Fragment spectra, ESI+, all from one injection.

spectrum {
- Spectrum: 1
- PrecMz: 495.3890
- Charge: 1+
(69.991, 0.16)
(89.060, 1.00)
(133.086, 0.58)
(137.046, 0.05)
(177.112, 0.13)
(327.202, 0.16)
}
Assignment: C26H55O8+; most likely C26H54O8 as [M+H]+. No structure assigned. Likely class: Organooxygen compounds. tR 31 s.
Ranked candidates for C26H54O8 [M+H]+: Dodecylheptaglycol, CCCCCCCCCCCCOCCOCCOCCOCCOCCOCCOCCO: 0.36 | CCCCCCCC(CCCC)OCCOCCOCCOCCOCCOCCOCCO: 0.04 | CCCCCCCCCCC(C)OCCOCCOCCOCCOCCOCCOCCO (in silico): 0.03 | none of these: 0.57

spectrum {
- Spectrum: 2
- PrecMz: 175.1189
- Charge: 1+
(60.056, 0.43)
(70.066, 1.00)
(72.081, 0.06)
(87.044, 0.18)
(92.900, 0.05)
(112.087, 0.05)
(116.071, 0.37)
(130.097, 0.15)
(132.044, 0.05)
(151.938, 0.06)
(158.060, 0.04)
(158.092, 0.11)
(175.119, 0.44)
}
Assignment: [M+H]+ of Arginine (C6H14N4O2); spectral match. N=C(N)NCCCC(N)C(=O)O. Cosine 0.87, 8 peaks. tR 28 s.

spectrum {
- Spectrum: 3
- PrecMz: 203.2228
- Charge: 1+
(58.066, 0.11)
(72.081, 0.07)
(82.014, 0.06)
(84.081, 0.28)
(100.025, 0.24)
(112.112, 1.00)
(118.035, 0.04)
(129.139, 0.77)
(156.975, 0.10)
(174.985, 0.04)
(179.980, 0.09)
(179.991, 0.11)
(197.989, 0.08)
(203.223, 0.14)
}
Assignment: [M+H]+, C10H26N4, C(N)CCNCCCCNCCCN, Spermine [level 2]. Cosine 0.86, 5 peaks. tR 35 s.

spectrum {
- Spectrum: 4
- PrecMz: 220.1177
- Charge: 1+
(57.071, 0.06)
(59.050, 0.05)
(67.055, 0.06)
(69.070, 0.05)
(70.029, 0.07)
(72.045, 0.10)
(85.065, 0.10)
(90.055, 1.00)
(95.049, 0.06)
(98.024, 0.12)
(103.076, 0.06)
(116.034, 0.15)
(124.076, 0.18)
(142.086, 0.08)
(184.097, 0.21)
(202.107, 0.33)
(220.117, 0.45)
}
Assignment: Level 2: pantothenic acid | C9H17NO5 | [M+H]+ | CC(C)(CO)C(O)C(=O)NCCC(=O)O. Compound class: Organooxygen compounds. tR 28 s.

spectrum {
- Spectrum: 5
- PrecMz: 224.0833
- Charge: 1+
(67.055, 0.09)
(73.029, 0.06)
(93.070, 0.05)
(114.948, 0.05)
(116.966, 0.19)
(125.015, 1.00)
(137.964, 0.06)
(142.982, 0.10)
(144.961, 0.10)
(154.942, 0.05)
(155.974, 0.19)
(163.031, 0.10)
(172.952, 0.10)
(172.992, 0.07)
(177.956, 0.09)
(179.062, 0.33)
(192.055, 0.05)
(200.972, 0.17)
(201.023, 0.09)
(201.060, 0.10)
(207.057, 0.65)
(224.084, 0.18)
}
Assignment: Ion formula C12H15ClNO+; adduct and structure open. Likely class: Benzene and substituted derivatives. tR 27 s.

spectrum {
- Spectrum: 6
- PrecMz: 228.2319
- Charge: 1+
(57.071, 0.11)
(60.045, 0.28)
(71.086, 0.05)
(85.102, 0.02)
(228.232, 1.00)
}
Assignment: C14H30NO+; most likely C14H29NO as [M+H]+. No structure assigned. tR 34 s.
Ranked candidates for C14H29NO [M+H]+: N-dodecylacetamide, CCCCCCCCCCCCNC(C)=O: 0.32 | none of these: 0.68

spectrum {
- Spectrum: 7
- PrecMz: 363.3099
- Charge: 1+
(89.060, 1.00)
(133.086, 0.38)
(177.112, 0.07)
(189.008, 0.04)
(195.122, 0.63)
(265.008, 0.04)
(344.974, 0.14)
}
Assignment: C20H43O5+; most likely C20H42O5 as [M+H]+. No structure assigned. tR 32 s.
Ranked candidates for C20H42O5 [M+H]+: 3,6,9,12-Tetraoxatetracosan-1-ol, CCCCCCCCCCCCOCCOCCOCCOCCO: 0.30 | 2-[2-[2-(2-dodecan-2-yloxyethoxy)ethoxy]ethoxy]ethanol, CCCCCCCCCCC(C)OCCOCCOCCOCCO: 0.08 | none of these: 0.62

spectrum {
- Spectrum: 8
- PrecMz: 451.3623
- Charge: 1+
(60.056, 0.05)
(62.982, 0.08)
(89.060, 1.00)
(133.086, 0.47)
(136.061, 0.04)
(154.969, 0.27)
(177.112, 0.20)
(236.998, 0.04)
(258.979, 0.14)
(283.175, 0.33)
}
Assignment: C24H51O7+; most likely C24H50O7 as [M+H]+. No structure assigned. Likely class: Organooxygen compounds. tR 31 s.
Ranked candidates for C24H50O7 [M+H]+: Hexaethylene glycol monododecyl ether, CCCCCCCCCCCCOCCOCCOCCOCCOCCOCCO: 0.24 | CCCCCCCCCCC(C)OCCOCCOCCOCCOCCOCCO (in silico): 0.04 | none of these: 0.72

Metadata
Species: Mus musculus infected with Trypanosoma cruzi
Mass spectrometer: q-exactive plus
Study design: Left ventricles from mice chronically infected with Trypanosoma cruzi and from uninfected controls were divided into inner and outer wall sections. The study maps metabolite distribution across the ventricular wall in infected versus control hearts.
Treatment: Trypanosoma cruzi infection
Health: chronic Chagas disease
Material: left ventricle, outer wall
Study: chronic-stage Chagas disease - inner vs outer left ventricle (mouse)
